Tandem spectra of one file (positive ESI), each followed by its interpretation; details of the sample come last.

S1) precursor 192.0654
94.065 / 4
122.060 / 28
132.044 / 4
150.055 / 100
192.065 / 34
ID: Composition C10H10NO3+; not identified further. Estimated probability 0.99. Eluted at 228 s.
Chance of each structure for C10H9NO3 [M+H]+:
  (5-hydroxy-1H-indol-3-yl) acetate, CC(=O)Oc1c[nH]c2ccc(O)cc12: 0.19
  something else: 0.81
Assigned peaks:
  m/z 94.065 C6H8N+ (loss of C4H2O3)
  m/z 122.060 C7H8NO+ (loss of C3H2O2)
  m/z 132.044 C8H6NO+ (loss of C2H4O2)
  m/z 150.055 C8H8NO2+ (loss of C2H2O)
  m/z 192.065 C10H10NO3+ (precursor)

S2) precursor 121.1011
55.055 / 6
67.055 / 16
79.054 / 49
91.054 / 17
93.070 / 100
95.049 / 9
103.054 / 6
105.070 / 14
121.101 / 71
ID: Composition C9H13+; not identified further. Estimated probability 1.00. Eluted at 225 s.
Assigned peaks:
  m/z 55.055 C4H7+ (loss of C5H6)
  m/z 67.055 C5H7+ (loss of C4H6)
  m/z 79.054 C6H7+ (loss of C3H6)
  m/z 91.054 C7H7+ (loss of C2H6)
  m/z 93.070 C7H9+ (loss of C2H4)
  m/z 105.070 C8H9+ (loss of CH4)
  m/z 121.101 C9H13+ (precursor)

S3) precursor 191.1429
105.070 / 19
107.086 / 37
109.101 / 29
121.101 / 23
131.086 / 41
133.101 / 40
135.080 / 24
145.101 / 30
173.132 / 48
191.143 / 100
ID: Composition C13H19O+; not identified further. Estimated probability 1.00. Eluted at 228 s.
Assigned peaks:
  m/z 105.070 C8H9+ (loss of C5H10O)
  m/z 107.086 C8H11+ (loss of C5H8O)
  m/z 109.101 C8H13+ (loss of C5H6O)
  m/z 121.101 C9H13+ (loss of C4H6O)
  m/z 131.086 C10H11+ (loss of C3H8O)
  m/z 133.101 C10H13+ (loss of C3H6O)
  m/z 135.080 C9H11O+ (loss of C4H8)
  m/z 145.101 C11H13+ (loss of C2H6O)
  m/z 173.132 C13H17+ (loss of H2O)
  m/z 191.143 C13H19O+ (precursor)

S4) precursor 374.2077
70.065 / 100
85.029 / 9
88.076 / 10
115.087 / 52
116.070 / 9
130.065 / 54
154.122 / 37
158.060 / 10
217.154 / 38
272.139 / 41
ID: Best ion formula, uncertain: C20H28N3O4+. Estimated probability 0.53. Eluted at 227 s.
Assigned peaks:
  m/z 70.065 C4H8N+
  m/z 85.029 C4H5O2+
  m/z 88.076 C4H10NO+
  m/z 115.087 C5H11N2O+
  m/z 116.070 C5H10NO2+
  m/z 130.065 C9H8N+
  m/z 154.122 C9H16NO+
  m/z 158.060 C10H8NO+
  m/z 217.154 C10H21N2O3+ (loss of C10H7NO)
  m/z 272.139 C15H18N3O2+ (loss of C5H10O2)

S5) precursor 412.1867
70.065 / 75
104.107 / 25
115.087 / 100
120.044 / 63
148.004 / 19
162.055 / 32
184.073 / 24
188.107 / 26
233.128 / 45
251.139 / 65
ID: Ion C22H26N3O5+, likely [M+H]+ of C22H25N3O5; structure open. Class: Benzene and substituted derivatives. Estimated probability 0.96. Eluted at 227 s.
Assigned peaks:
  m/z 70.065 C4H8N+
  m/z 104.107 C5H14NO+
  m/z 115.087 C5H11N2O+
  m/z 120.044 C7H6NO+
  m/z 162.055 C9H8NO2+
  m/z 184.073 C9H12O4+•
  m/z 188.107 C12H14NO+
  m/z 233.128 C13H17N2O2+ (loss of C9H9NO3)
  m/z 251.139 C13H19N2O3+ (loss of C9H7NO2)

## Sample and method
Source given for the study: environmental samples
Acquired on: Q Exactive
Run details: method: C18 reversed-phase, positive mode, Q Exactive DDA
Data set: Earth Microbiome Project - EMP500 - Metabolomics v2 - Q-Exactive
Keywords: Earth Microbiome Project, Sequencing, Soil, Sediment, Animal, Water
